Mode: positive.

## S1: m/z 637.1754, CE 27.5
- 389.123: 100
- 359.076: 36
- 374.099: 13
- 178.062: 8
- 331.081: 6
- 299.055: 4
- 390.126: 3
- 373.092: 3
Likely formula C29H32O16 ([M+H]+, ion C29H33O16+).
Fragment ions: 331.081 C17H15O7+ | 359.076 C18H15O8+ | 374.099 C19H18O8+• | 389.123 C20H21O8+

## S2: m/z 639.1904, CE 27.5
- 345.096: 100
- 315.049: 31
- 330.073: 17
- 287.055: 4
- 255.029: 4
Likely formula C29H34O16 ([M+H]+, ion C29H35O16+).
Fragment ions: 287.055 C15H11O6+ | 315.049 C16H11O7+ | 330.073 C17H14O7+• | 345.096 C18H17O7+

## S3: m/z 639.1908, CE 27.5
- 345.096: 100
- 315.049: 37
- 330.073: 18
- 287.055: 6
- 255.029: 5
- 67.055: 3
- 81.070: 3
Likely formula C29H34O16 ([M+H]+, ion C29H35O16+).
Fragment ions: 287.055 C15H11O6+ | 315.049 C16H11O7+ | 330.073 C17H14O7+• | 345.096 C18H17O7+

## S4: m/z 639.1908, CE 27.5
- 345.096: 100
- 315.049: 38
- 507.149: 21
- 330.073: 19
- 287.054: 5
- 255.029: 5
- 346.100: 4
Likely formula C29H34O16 ([M+H]+, ion C29H35O16+).
Fragment ions: 287.054 C15H11O6+ | 315.049 C16H11O7+ | 330.073 C17H14O7+• | 345.096 C18H17O7+ | 507.149 C24H27O12+

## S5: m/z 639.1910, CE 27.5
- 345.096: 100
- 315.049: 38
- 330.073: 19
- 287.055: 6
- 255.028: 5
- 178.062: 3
Likely formula C29H34O16 ([M+H]+, ion C29H35O16+). Likely class: Isoflavonoids.
Fragment ions: 287.055 C15H11O6+ | 315.049 C16H11O7+ | 330.073 C17H14O7+• | 345.096 C18H17O7+

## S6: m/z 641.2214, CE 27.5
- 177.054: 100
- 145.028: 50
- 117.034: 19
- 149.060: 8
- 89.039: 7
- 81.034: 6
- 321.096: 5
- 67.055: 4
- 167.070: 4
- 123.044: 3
The ion is C33H37O13+.
Fragment ions: 81.034 C5H5O+ | 89.039 C7H5+ | 117.034 C8H5O+ | 145.028 C9H5O2+ | 149.060 C9H9O2+ | 177.054 C10H9O3+ | 321.096 C16H17O7+

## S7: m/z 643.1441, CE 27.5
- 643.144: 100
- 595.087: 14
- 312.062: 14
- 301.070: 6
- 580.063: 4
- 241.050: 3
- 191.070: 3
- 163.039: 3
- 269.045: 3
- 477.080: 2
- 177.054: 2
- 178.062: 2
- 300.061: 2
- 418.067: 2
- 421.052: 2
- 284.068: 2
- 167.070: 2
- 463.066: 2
Not annotated.

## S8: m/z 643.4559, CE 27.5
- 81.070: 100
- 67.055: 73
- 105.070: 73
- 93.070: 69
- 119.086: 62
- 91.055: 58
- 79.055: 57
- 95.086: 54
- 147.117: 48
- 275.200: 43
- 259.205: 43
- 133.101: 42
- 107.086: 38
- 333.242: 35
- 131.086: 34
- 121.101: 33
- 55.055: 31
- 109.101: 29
The ion is C39H63O7+.
Fragment ions: 55.055 C4H7+ | 67.055 C5H7+ | 79.055 C6H7+ | 81.070 C6H9+ | 91.055 C7H7+ | 93.070 C7H9+ | 95.086 C7H11+ | 105.070 C8H9+ | 107.086 C8H11+ | 109.101 C8H13+ | 119.086 C9H11+ | 121.101 C9H13+ | 131.086 C10H11+ | 133.101 C10H13+ | 147.117 C11H15+ | 259.205 C18H27O+ | 275.200 C18H27O2+ | 333.242 C21H33O3+

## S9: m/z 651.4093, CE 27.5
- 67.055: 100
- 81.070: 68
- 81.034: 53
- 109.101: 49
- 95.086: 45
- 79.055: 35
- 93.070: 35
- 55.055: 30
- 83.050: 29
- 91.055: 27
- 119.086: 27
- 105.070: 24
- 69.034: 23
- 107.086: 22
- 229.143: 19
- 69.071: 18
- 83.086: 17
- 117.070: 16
The ion is C36H59O10+.
Fragment ions: 55.055 C4H7+ | 67.055 C5H7+ | 69.034 C4H5O+ | 69.071 C5H9+ | 79.055 C6H7+ | 81.034 C5H5O+ | 81.070 C6H9+ | 83.050 C5H7O+ | 83.086 C6H11+ | 91.055 C7H7+ | 93.070 C7H9+ | 95.086 C7H11+ | 105.070 C8H9+ | 107.086 C8H11+ | 109.101 C8H13+ | 117.070 C9H9+ | 119.086 C9H11+ | 229.143 C12H21O4+

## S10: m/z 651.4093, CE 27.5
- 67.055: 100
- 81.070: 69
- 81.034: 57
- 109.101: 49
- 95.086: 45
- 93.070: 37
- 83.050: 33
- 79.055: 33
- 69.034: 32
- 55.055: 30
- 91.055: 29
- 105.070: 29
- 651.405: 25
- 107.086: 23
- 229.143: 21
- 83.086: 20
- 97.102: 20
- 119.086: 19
The ion is C36H59O10+.
Fragment ions: 55.055 C4H7+ | 67.055 C5H7+ | 69.034 C4H5O+ | 79.055 C6H7+ | 81.034 C5H5O+ | 81.070 C6H9+ | 83.050 C5H7O+ | 83.086 C6H11+ | 91.055 C7H7+ | 93.070 C7H9+ | 95.086 C7H11+ | 97.102 C7H13+ | 105.070 C8H9+ | 107.086 C8H11+ | 109.101 C8H13+ | 119.086 C9H11+ | 229.143 C12H21O4+ | 651.405 precursor

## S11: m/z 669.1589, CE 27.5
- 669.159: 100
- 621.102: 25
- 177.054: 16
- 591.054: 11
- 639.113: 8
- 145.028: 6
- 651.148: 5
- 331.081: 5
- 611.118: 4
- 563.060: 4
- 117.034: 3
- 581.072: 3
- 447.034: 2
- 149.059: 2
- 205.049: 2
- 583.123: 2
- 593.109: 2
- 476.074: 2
No confident match or formula.

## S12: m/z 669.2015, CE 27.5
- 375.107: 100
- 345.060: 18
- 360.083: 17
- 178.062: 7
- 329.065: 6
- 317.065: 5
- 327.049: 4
Likely formula C30H36O17 ([M+H]+, ion C30H37O17+).
Fragment ions: 317.065 C16H13O7+ | 329.065 C17H13O7+ | 345.060 C17H13O8+ | 360.083 C18H16O8+• | 375.107 C19H19O8+

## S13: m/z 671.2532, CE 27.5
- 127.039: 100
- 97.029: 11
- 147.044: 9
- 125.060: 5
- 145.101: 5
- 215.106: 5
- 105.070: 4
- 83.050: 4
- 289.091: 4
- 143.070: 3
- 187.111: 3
The ion is C31H43O16+.
Fragment ions: 97.029 C5H5O2+ | 105.070 C8H9+ | 125.060 C7H9O2+ | 127.039 C6H7O3+ | 145.101 C11H13+ | 147.044 C9H7O2+ | 215.106 C14H15O2+

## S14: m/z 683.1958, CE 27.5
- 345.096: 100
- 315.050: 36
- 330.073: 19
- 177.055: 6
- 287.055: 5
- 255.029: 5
The ion is C34H35O15+.
Fragment ions: 177.055 C10H9O3+ | 287.055 C15H11O6+ | 315.050 C16H11O7+ | 330.073 C17H14O7+• | 345.096 C18H17O7+

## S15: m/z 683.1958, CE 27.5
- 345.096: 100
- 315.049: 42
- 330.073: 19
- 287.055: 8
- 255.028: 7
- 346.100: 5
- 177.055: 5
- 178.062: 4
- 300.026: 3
The ion is C34H35O15+.
Fragment ions: 177.055 C10H9O3+ | 287.055 C15H11O6+ | 315.049 C16H11O7+ | 330.073 C17H14O7+• | 345.096 C18H17O7+

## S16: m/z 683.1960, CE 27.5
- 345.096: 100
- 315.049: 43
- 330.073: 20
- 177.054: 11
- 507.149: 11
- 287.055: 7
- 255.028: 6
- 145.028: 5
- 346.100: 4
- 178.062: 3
Likely formula C34H34O15 ([M+H]+, ion C34H35O15+).
Fragment ions: 145.028 C9H5O2+ | 177.054 C10H9O3+ | 287.055 C15H11O6+ | 315.049 C16H11O7+ | 330.073 C17H14O7+• | 345.096 C18H17O7+ | 507.149 C24H27O12+

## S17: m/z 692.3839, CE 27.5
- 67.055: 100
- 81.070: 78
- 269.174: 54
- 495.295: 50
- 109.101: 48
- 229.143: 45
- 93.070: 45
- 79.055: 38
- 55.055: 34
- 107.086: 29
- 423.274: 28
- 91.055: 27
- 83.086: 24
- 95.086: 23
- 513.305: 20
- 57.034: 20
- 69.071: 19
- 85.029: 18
Likely formula C33H54O14 ([M+NH4]+, ion C33H58NO14+).
Fragment ions: 55.055 C4H7+ | 57.034 C3H5O+ | 67.055 C5H7+ | 69.071 C5H9+ | 79.055 C6H7+ | 81.070 C6H9+ | 83.086 C6H11+ | 85.029 C4H5O2+ | 91.055 C7H7+ | 93.070 C7H9+ | 95.086 C7H11+ | 107.086 C8H11+ | 109.101 C8H13+ | 229.143 C12H21O4+ | 269.174 C15H25O4+ | 423.274 C24H39O6+ | 495.295 C27H43O8+ | 513.305 C27H45O9+

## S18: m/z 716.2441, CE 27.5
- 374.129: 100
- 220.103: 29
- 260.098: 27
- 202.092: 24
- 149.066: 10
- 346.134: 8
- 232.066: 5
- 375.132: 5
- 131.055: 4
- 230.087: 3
Unknown.

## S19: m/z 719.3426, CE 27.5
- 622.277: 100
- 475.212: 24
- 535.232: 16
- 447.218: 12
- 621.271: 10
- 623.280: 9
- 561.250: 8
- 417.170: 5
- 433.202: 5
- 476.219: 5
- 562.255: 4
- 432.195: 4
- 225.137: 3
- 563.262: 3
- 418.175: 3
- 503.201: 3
Not annotated.

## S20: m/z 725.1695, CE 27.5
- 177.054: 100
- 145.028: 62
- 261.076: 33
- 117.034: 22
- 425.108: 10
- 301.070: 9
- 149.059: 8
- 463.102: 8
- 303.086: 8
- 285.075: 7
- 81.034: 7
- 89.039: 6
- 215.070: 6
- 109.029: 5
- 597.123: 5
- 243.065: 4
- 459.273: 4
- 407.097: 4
Likely formula C35H32O17 ([M+H]+, ion C35H33O17+).
Fragment ions: 81.034 C5H5O+ | 89.039 C7H5+ | 109.029 C6H5O2+ | 117.034 C8H5O+ | 145.028 C9H5O2+ | 149.059 C9H9O2+ | 177.054 C10H9O3+ | 215.070 C13H11O3+ | 243.065 C14H11O4+ | 261.076 C14H13O5+ | 285.075 C16H13O5+ | 301.070 C16H13O6+ | 303.086 C16H15O6+ | 425.108 C19H21O11+ | 463.102 C25H19O9+ | 597.123 C29H25O14+

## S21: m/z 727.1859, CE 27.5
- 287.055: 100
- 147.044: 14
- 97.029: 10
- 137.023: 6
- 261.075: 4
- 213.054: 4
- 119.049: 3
The ion is C35H35O17+.
Fragment ions: 97.029 C5H5O2+ | 137.023 C7H5O3+ | 147.044 C9H7O2+ | 261.075 C14H13O5+ | 287.055 C15H11O6+

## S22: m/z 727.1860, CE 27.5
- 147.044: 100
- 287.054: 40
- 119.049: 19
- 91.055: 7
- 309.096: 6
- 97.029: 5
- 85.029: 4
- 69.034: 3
The ion is C35H35O17+.
Fragment ions: 85.029 C4H5O2+ | 91.055 C7H7+ | 97.029 C5H5O2+ | 119.049 C8H7O+ | 147.044 C9H7O2+ | 287.054 C15H11O6+ | 309.096 C15H17O7+

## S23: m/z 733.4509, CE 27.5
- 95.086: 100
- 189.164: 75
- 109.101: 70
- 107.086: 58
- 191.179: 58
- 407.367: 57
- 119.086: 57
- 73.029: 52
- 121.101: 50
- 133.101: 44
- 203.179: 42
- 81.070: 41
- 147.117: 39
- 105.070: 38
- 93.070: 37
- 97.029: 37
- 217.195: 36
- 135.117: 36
The ion is C41H65O11+.
Fragment ions: 73.029 C3H5O2+ | 81.070 C6H9+ | 93.070 C7H9+ | 95.086 C7H11+ | 97.029 C5H5O2+ | 105.070 C8H9+ | 107.086 C8H11+ | 109.101 C8H13+ | 119.086 C9H11+ | 121.101 C9H13+ | 133.101 C10H13+ | 135.117 C10H15+ | 147.117 C11H15+ | 189.164 C14H21+ | 191.179 C14H23+ | 203.179 C15H23+ | 217.195 C16H25+ | 407.367 C30H47+

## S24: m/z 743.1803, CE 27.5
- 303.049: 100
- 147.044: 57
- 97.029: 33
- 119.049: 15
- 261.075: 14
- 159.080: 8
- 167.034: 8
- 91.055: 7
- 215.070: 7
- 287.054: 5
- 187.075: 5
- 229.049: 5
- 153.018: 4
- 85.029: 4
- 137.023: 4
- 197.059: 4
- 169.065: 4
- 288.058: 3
The ion is C35H35O18+.
Fragment ions: 85.029 C4H5O2+ | 91.055 C7H7+ | 97.029 C5H5O2+ | 119.049 C8H7O+ | 137.023 C7H5O3+ | 147.044 C9H7O2+ | 153.018 C7H5O4+ | 159.080 C11H11O+ | 167.034 C8H7O4+ | 187.075 C12H11O2+ | 197.059 C13H9O2+ | 215.070 C13H11O3+ | 229.049 C13H9O4+ | 261.075 C14H13O5+ | 287.054 C15H11O6+ | 303.049 C15H11O7+

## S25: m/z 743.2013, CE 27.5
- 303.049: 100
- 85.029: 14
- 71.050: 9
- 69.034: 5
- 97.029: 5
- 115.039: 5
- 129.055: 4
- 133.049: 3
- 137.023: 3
The ion is C32H39O20+.
Fragment ions: 69.034 C4H5O+ | 71.050 C4H7O+ | 85.029 C4H5O2+ | 97.029 C5H5O2+ | 115.039 C5H7O3+ | 303.049 C15H11O7+

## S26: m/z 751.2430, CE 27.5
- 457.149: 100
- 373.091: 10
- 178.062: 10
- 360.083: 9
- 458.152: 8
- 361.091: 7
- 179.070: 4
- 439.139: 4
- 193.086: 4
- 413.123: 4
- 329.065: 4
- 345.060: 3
Likely formula C35H42O18 ([M+H]+, ion C35H43O18+).
Fragment ions: 179.070 C10H11O3+ | 361.091 C18H17O8+ | 373.091 C19H17O8+ | 439.139 C24H23O8+ | 457.149 C24H25O9+

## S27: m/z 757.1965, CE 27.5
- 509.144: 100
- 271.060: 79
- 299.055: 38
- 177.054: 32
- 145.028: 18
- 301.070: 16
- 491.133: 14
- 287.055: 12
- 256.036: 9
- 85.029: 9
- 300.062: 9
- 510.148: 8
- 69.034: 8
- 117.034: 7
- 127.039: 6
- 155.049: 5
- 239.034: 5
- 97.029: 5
Likely formula C36H36O18 ([M+H]+, ion C36H37O18+).
Fragment ions: 69.034 C4H5O+ | 85.029 C4H5O2+ | 97.029 C5H5O2+ | 117.034 C8H5O+ | 127.039 C6H7O3+ | 145.028 C9H5O2+ | 155.049 C11H7O+ | 177.054 C10H9O3+ | 271.060 C15H11O5+ | 287.055 C15H11O6+ | 299.055 C16H11O6+ | 301.070 C16H13O6+ | 491.133 C27H23O9+ | 509.144 C27H25O10+

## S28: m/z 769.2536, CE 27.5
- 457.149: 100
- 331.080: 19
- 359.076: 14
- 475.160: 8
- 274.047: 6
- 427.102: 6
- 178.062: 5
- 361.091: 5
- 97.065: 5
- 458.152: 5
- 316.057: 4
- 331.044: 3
Unknown.

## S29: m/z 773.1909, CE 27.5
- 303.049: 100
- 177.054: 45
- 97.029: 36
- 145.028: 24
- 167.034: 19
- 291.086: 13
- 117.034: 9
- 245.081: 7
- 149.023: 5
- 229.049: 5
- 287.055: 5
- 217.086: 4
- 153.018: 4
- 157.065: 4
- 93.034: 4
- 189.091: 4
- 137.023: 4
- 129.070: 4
The ion is C36H37O19+. Likely class: Flavonoids.
Fragment ions: 97.029 C5H5O2+ | 117.034 C8H5O+ | 145.028 C9H5O2+ | 149.023 C8H5O3+ | 153.018 C7H5O4+ | 157.065 C11H9O+ | 167.034 C8H7O4+ | 177.054 C10H9O3+ | 217.086 C13H13O3+ | 229.049 C13H9O4+ | 245.081 C14H13O4+ | 287.055 C15H11O6+ | 291.086 C15H15O6+ | 303.049 C15H11O7+
